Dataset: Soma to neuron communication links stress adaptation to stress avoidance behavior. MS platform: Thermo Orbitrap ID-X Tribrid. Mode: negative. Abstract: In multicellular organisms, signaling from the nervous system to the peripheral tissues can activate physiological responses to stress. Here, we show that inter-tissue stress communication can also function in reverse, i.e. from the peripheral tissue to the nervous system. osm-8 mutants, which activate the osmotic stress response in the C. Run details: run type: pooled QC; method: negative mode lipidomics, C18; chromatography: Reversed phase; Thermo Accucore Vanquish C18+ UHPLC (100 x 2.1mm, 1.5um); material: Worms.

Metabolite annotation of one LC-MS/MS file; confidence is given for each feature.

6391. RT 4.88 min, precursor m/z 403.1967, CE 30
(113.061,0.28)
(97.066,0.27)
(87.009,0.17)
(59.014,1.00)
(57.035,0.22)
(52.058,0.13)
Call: Composition C19H31O9-; not identified further. Estimated probability 0.99.

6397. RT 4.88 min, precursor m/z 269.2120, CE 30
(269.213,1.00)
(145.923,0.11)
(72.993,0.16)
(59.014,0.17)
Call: Assigned ions: 72.993 C2HO3-, 59.014 C2H3O2-. Composition C16H29O3-; not identified further. Estimated probability 0.96.

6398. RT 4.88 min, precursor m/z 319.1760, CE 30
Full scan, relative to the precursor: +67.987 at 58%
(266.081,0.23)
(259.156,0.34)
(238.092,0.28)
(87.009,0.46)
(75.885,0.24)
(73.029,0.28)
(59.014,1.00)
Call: Composition C15H27O7-; not identified further. Estimated probability 0.98.

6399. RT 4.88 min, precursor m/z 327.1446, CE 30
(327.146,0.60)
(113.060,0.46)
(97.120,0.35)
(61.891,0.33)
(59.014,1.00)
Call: Fragments: 113.060 C6H9O2-, 59.014 C2H3O2-. Composition C16H23O7-; not identified further. Estimated probability 0.90.

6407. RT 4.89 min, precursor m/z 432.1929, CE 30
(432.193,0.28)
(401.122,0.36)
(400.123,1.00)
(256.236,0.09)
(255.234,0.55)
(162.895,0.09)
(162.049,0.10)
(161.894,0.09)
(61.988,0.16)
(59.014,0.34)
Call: Unassigned.

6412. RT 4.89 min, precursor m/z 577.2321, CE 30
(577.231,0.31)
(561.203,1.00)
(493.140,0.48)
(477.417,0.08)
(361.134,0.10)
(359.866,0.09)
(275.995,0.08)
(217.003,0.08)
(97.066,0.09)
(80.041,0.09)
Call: No confident match or formula.

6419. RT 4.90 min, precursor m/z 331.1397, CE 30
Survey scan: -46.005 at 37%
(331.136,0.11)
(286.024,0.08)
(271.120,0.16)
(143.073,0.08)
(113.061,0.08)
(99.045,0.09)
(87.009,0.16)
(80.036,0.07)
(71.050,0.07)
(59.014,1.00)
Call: Composition C15H23O8-; not identified further. Estimated probability 1.00.

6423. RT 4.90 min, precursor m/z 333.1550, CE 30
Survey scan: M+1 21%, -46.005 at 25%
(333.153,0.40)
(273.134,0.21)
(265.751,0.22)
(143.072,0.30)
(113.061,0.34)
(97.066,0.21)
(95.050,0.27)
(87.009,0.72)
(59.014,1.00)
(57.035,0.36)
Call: Ion formula probably C15H25O8-. Estimated probability 0.74.

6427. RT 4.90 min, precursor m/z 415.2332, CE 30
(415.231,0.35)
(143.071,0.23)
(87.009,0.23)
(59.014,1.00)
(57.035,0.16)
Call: Composition C21H35O8-; not identified further. Estimated probability 0.98.

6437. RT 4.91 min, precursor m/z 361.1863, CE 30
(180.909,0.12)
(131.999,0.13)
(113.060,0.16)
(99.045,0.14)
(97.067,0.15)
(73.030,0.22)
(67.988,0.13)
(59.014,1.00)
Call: Fragments: 113.060 C6H9O2-, 73.030 C3H5O2-, 59.014 C2H3O2-. Composition C17H29O8-; not identified further. Estimated probability 1.00.

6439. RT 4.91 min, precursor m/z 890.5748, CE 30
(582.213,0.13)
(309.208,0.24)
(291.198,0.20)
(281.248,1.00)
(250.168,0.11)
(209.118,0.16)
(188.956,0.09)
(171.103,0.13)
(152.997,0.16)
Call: Not annotated.

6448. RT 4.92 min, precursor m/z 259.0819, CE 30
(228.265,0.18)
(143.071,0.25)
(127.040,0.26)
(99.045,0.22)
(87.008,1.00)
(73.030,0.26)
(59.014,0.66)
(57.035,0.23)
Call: Fragments: 87.008 C3H3O3-, 59.014 C2H3O2-. Composition C11H15O7-; not identified further. Estimated probability 0.99.

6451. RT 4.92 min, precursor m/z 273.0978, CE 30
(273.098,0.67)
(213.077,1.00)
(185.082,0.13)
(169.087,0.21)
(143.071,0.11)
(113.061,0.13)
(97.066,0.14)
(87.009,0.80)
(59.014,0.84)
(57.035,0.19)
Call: Composition C12H17O7-; not identified further. Estimated probability 0.99.

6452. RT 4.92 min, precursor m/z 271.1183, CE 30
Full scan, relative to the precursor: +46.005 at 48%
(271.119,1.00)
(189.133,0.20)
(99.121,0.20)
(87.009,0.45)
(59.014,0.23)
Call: Composition C13H19O6-; not identified further. Estimated probability 0.92.

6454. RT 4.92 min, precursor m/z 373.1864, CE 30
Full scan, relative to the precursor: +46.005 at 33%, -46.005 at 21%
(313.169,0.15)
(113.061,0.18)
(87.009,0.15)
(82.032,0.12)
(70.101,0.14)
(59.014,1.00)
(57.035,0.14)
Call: Composition C18H29O8-; not identified further. Estimated probability 0.98.

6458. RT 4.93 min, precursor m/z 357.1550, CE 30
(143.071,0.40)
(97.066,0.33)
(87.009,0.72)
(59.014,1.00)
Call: Composition C17H25O8-; not identified further. Estimated probability 0.96.

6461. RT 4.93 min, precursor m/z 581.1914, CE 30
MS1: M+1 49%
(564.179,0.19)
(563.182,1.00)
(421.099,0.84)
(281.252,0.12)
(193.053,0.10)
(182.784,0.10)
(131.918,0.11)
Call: No confident match or formula.

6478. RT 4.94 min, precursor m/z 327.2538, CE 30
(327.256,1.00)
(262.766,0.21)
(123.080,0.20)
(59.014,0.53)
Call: Composition C19H35O4-; not identified further. Estimated probability 0.96.

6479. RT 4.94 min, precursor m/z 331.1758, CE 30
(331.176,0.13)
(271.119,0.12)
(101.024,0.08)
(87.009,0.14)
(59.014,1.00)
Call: Peaks explained: 271.119 C13H19O6-, 87.009 C3H3O3-, 59.014 C2H3O2-. Composition C16H27O7-; not identified further. Estimated probability 0.98.

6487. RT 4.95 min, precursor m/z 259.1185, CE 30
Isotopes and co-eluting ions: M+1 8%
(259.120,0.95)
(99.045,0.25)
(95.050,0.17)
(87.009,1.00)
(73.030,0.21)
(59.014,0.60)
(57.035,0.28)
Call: Composition C12H19O6-; not identified further. Estimated probability 1.00.

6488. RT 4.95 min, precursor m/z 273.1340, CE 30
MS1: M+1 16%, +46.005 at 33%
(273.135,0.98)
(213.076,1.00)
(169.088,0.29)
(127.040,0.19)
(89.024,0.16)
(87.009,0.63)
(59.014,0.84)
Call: Peaks explained: 213.076 C10H13O5-, 59.014 C2H3O2-. Composition C13H21O6-; not identified further. Estimated probability 1.00.

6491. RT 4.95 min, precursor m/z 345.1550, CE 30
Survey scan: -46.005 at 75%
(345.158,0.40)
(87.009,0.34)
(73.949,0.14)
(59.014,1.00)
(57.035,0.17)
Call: Assigned ions: 87.009 C3H3O3-, 59.014 C2H3O2-. Composition C16H25O8-; not identified further. Estimated probability 0.98.

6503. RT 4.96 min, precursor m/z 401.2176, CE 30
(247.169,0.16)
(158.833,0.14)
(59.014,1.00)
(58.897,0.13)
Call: Composition C20H33O8-; not identified further. Estimated probability 0.98.

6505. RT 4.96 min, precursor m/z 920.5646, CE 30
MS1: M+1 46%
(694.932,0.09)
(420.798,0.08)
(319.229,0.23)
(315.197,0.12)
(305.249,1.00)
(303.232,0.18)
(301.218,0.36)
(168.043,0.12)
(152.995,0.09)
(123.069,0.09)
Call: Unassigned.

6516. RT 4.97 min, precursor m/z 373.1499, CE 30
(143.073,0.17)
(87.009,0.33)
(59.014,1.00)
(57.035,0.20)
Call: Composition C17H25O9-; not identified further. Estimated probability 0.96.

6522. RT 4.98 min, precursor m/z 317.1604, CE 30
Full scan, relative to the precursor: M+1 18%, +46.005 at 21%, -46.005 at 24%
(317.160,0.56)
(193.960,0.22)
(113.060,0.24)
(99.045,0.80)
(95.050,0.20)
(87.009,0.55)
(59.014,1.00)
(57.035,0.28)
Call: Fragments: 99.045 C5H7O2-, 87.009 C3H3O3-, 59.014 C2H3O2-. Composition C15H25O7-; not identified further. Estimated probability 0.92.

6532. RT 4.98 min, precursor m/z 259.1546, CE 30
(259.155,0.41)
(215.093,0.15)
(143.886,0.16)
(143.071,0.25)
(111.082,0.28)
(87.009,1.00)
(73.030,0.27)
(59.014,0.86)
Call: Composition C13H23O5-; not identified further. Estimated probability 1.00.

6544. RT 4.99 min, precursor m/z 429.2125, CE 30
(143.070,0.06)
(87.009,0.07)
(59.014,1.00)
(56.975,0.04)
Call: Composition C21H33O9-; not identified further. Estimated probability 0.90.

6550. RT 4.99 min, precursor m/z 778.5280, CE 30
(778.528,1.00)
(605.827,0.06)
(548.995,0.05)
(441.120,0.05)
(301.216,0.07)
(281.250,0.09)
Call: Unassigned.

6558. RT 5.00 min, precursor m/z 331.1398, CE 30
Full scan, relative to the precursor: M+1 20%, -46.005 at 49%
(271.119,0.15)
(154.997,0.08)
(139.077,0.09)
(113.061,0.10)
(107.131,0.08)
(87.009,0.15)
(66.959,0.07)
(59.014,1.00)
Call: Fragment formulas: 87.009 C3H3O3-, 59.014 C2H3O2-. Composition C15H23O8-; not identified further. Estimated probability 0.99.

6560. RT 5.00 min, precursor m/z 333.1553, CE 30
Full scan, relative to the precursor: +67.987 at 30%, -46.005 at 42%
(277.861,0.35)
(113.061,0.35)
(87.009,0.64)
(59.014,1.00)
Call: Composition C15H25O8-; not identified further. Estimated probability 0.91.

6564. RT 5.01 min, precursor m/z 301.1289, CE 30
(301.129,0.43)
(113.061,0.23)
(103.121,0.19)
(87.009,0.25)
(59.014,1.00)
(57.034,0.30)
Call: Assigned ions: 113.061 C6H9O2-, 87.009 C3H3O3-, 59.014 C2H3O2-, 57.034 C3H5O-. Composition C14H21O7-; not identified further. Estimated probability 0.98.

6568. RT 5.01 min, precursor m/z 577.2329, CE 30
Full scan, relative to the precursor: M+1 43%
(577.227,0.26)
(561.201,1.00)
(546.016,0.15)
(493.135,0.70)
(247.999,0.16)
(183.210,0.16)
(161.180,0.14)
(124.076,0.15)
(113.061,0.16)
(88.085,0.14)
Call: No annotation.

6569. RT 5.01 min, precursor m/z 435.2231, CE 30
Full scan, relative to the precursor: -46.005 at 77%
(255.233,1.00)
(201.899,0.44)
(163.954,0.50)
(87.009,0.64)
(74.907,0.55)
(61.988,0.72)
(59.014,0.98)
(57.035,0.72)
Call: Composition C20H35O10-; not identified further. This ion alone may not settle the call. Estimated probability 0.95.

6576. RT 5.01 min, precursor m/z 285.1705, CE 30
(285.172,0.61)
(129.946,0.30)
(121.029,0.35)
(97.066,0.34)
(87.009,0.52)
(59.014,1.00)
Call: Composition C15H25O5-; not identified further. Estimated probability 0.91.

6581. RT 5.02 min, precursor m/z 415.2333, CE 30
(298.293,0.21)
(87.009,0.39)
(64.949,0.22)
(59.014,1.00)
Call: Peaks explained: 87.009 C3H3O3-, 59.014 C2H3O2-. Composition C21H35O8-; not identified further. Estimated probability 0.94.

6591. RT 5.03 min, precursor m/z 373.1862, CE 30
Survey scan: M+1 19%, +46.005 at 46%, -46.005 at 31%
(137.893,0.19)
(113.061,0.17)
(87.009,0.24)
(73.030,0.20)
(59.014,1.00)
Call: Fragment formulas: 113.061 C6H9O2-, 87.009 C3H3O3-, 73.030 C3H5O2-, 59.014 C2H3O2-. Composition C18H29O8-; not identified further. Estimated probability 0.96.

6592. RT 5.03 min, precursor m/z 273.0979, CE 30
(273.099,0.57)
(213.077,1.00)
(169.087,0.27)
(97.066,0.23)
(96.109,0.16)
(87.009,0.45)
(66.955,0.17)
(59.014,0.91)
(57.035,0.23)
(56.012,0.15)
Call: Fragments: 213.077 C10H13O5-, 169.087 C9H13O3-, 97.066 C6H9O-, 87.009 C3H3O3-, 59.014 C2H3O2-, 57.035 C3H5O-. Composition C12H17O7-; not identified further. Estimated probability 0.99.
